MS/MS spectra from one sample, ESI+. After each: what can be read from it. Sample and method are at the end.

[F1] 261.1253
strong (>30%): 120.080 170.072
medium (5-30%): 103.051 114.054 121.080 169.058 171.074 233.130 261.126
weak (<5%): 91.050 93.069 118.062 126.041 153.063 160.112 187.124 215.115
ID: Formula C14H16N2O3, ion [M+H]+. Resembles cyclo(Phe-4-Hyp) (C1(O)CC2C(=O)NC(Cc3ccccc3)C(=O)N2C1) but not peak for peak; possibly an isomer. Observed at 1.5 min.

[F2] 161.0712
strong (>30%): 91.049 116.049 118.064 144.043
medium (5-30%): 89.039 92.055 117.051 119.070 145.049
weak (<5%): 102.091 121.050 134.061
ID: Fragment formulas: 144.043 C9H6NO+, 118.064 C8H8N+, 116.049 C8H6N+, 89.039 C7H5+. Ion C9H9N2O+, likely [M+H]+ of C9H8N2O; structure open. Class: Indoles and derivatives. Observed at 1.5 min.
Ranked candidates for C9H8N2O [M+H]+: 1H-indole-5-carboxamide, NC(=O)c1ccc2[nH]ccc2c1 35% | 1H-indole-3-carboxamide, NC(=O)c1c[nH]c2ccccc12 14% | 1H-indole-4-carboxamide, NC(=O)c1cccc2[nH]ccc12 4% | none of these 47%

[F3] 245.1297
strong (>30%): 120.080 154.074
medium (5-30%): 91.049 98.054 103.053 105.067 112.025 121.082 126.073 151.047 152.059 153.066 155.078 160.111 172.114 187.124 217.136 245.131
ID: Fragments: 160.111 C11H14N+, 153.066 C7H9N2O2+, 120.080 C8H10N+, 103.053 C8H7+. Composition C14H17N2O2+; not identified further. Class: Carboxylic acids and derivatives. Observed at 1.9 min.

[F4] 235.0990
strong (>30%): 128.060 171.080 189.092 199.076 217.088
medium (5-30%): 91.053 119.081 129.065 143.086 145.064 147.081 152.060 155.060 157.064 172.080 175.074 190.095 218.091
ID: Fragment formulas: 217.088 C13H13O3+, 199.076 C13H11O2+, 189.092 C12H13O2+, 171.080 C12H11O+. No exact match. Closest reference: Dihydrocitrinone, Cc1c(O)c(C(=O)O)c(O)c2c1C(C)C(C)OC2=O ([M+H]+ 267.0863), shifted by -31.9898 (-O2). (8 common, 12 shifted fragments) Formula C13H14O4, [M+H]+. The formula is firmer than the structure. Observed at 1.9 min.

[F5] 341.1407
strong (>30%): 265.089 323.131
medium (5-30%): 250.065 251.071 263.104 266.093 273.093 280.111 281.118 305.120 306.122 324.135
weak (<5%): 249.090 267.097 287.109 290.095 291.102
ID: Main product ions: 323.131 C20H19O4+, 305.120 C20H17O3+, 281.118 C18H17O3+, 273.093 C19H13O2+, 265.089 C17H13O3+, 251.071 C16H11O3+. Composition C20H21O5+; not identified further. Observed at 1.9 min.

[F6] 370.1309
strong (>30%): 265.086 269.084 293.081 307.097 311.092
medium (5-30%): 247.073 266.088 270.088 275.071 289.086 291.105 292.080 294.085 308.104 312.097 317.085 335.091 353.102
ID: Main product ions: 311.092 C18H15O5+, 307.097 C19H15O4+, 293.081 C18H13O4+, 265.086 C17H13O3+. Ion C20H20NO6+, likely [M+H]+ of C20H19NO6; structure open. Observed at 1.9 min.

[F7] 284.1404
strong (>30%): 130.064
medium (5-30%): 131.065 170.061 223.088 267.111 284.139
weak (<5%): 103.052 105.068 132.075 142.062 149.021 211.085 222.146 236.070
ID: Characteristic ions: 130.064 indolylmethyl (quinolinium). Formula C16H17N3O2, ion [M+H]+. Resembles cyclo(L-Trp-L-Pro) (O=C1NC(Cc2c[nH]c3ccccc23)C(=O)N2CCCC12) but not peak for peak; possibly an isomer. Class: Carboxylic acids and derivatives. Observed at 2.1 min.

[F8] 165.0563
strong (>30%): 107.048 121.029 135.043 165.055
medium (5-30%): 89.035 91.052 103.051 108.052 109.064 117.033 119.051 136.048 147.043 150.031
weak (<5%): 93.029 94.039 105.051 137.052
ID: Fragments: 135.043 C8H7O2+, 121.029 C7H5O2+, 119.051 C8H7O+, 117.033 C8H5O+, 109.064 C7H9O+, 107.048 C7H7O+. Composition C9H9O3+; not identified further. Observed at 2.3 min.

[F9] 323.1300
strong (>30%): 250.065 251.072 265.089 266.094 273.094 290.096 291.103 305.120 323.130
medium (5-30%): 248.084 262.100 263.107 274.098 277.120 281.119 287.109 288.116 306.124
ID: Main product ions: 305.120 C20H17O3+, 273.094 C19H13O2+, 265.089 C17H13O3+. Composition C20H19O4+; not identified further. Observed at 2.3 min.

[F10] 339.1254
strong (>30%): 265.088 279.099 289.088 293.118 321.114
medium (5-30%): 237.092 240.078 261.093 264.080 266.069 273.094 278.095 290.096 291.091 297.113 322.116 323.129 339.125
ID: Peaks explained: 321.114 C20H17O4+, 293.118 C19H17O3+, 279.099 C18H15O3+, 265.088 C17H13O3+. Composition C20H19O5+; not identified further. Observed at 2.4 min.

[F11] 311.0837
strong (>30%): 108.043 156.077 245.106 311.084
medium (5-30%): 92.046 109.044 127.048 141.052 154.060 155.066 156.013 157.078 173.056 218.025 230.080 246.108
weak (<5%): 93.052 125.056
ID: Peaks explained: 245.106 C12H13N4O2+, 156.077 C6H10N3O2+, 156.013 C6H6NO2S+. Level 3: C12H14N4O4S | [M+H]+ | Sulfadimethoxine or isomer | COc1cc(NS(=O)(=O)c2ccc(N)cc2)nc(OC)n1 The isomer Sulfadoxine (COc1ncnc(NS(=O)(=O)c2ccc(N)cc2)c1OC) fits about as well. (Benzenoids / Benzene and substituted derivatives). Observed at 2.4 min.

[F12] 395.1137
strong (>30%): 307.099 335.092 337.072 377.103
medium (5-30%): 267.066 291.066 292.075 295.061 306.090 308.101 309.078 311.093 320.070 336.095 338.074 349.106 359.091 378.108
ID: Assigned ions: 377.103 C22H17O6+, 349.106 C21H17O5+, 337.072 C19H13O6+, 335.092 C20H15O5+, 309.078 C18H13O5+, 307.099 C19H15O4+. Ion C22H19O7+, likely [M+H]+ of C22H18O7; structure open. Observed at 2.7 min.
Ranked candidates for C22H18O7 [M+H]+: COc1cccc2c1C(=O)c1c(cc3c(c1O)C(=O)CC(O)(CC(C)=O)C3)C2=O (in silico) 12% | none of these 88%

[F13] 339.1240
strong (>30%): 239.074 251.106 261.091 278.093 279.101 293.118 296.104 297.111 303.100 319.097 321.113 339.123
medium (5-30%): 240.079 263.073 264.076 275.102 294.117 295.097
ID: Fragment formulas: 321.113 C20H17O4+, 303.100 C20H15O3+, 293.118 C19H17O3+, 279.101 C18H15O3+, 261.091 C18H13O2+, 251.106 C17H15O2+. Ion C20H19O5+, likely [M+H]+ of C20H18O5; structure open. Observed at 2.8 min.
Ranked candidates for C20H18O5 [M+H]+: COc1cccc2c1C1Oc3ccc4c(c3C2O1)C(=O)CC(C)(O)C4 20% | 12-deoxo-12-hydroxy-8-O-methyltetrangomycin, COc1cccc2c1C(=O)c1ccc3c(c1C2O)C(=O)CC(C)(O)C3 3% | Angucyclinone C, COc1cccc2c1COc1ccc3c(c1C2=O)C(=O)CC(C)(O)C3 3% | none of these 74%

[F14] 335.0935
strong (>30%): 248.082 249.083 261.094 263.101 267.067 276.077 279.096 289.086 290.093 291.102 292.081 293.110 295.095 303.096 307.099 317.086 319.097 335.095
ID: Fragments: 307.099 C19H15O4+, 291.102 C19H15O3+, 289.086 C19H13O3+. Composition C20H15O5+; not identified further. Observed at 2.9 min.

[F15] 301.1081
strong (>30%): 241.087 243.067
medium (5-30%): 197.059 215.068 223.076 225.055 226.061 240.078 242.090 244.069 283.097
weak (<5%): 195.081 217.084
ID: Assigned ions: 243.067 C14H11O4+, 241.087 C15H13O3+, 225.055 C14H9O3+, 215.068 C13H11O3+. Ion C17H17O5+, likely [M+H]+ of C17H16O5; structure open. Observed at 3.0 min.
Ranked candidates for C17H16O5 [M+H]+: 4-epi-julichrome Q10, CC(=O)C1c2cc3cccc(O)c3c(O)c2C(=O)CC1(C)O 21% | CC(=O)CC1(O)CC(=O)c2c(cc3cccc(O)c3c2O)C1 (in silico) 7% | none of these 72%

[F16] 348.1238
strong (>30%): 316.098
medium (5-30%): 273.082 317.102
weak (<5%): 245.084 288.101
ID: Composition C21H18NO4+; not identified further. Observed at 3.1 min.

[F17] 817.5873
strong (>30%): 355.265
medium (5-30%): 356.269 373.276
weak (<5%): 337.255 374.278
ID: Fragments: 373.276 C24H37O3+, 355.265 C24H35O2+. Composition C48H81O10+; not identified further. Observed at 3.4 min.
Ranked candidates for C24H40O5 [2M+H]+: cholic acid, CC(CCC(=O)O)C1CCC2C3C(O)CC4CC(O)CCC4(C)C3CC(O)C12C 30% | none of these 70%

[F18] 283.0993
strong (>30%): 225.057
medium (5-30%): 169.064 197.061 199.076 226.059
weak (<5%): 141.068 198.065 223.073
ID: Main product ions: 225.057 C14H9O3+, 197.061 C13H9O2+. Ion C17H15O4+, likely [M+H]+ of C17H14O4; structure open. Observed at 3.4 min.

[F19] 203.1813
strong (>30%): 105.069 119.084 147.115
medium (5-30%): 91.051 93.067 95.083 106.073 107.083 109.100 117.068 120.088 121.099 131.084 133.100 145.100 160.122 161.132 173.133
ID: Assigned ions: 147.115 C11H15+, 133.100 C10H13+, 119.084 C9H11+, 105.069 C8H9+. Composition C15H23+; not identified further. Observed at 3.6 min.

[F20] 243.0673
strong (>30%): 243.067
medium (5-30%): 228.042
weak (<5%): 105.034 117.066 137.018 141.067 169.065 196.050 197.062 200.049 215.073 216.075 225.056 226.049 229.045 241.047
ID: Assigned ions: 225.056 C14H9O3+, 197.062 C13H9O2+, 169.065 C12H9O+. Ion C14H11O4+, likely [M+H]+ of C14H10O4; structure open. Observed at 3.7 min.

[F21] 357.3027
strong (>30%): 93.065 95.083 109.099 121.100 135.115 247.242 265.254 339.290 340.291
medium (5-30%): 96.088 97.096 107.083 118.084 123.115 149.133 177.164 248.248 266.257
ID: Fragment formulas: 339.290 C21H39O3+, 265.254 C18H33O+. Ion C21H41O4+, likely [M+H]+ of C21H40O4; structure open. Class: Glycerolipids. Observed at 5.3 min.

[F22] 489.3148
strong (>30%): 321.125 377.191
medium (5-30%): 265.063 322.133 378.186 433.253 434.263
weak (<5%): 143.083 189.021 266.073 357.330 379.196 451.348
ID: Assigned ions: 433.253 C25H38O4P+, 377.191 C21H30O4P+, 321.125 C17H22O4P+. Ion C29H46O4P+, likely [M+H]+ of C29H45O4P; structure open. Observed at 6.2 min.
Ranked candidates for C29H45O4P [M+H]+: bis(2,4-ditert-butylphenyl) methyl phosphate, COP(=O)(Oc1ccc(C(C)(C)C)cc1C(C)(C)C)Oc1ccc(C(C)(C)C)cc1C(C)(C)C 30% | Cc1cc(C(C)(C)C)c(OP(=O)(O)Oc2ccc(C(C)(C)C)cc2C(C)(C)C)c(C(C)(C)C)c1 (in silico) 8% | none of these 62%

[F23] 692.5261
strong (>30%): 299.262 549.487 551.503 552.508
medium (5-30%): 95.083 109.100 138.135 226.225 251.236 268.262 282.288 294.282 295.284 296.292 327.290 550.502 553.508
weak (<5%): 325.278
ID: Main product ions: 551.503 C35H67O4+, 549.487 C35H65O4+. Fragments are those of a phosphatidylethanolamine. Mass fits PE 32:0, C37H74NO8P, as [M+H]+. Observed at 9.6 min.

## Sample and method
Organism or sample type: Streptomyces sp. QL37
Instrument: microTOF LC
Preparation in this study: Culture extracts diluted 1:10 and analysed by microTOF LC-MS; media controls diluted 1:10 or 1:100.
Sample: genotype: overexpression of lugOIV under ermE promoter; medium: R5 medium
Dataset: Streptomyces species QL37 standards
MassIVE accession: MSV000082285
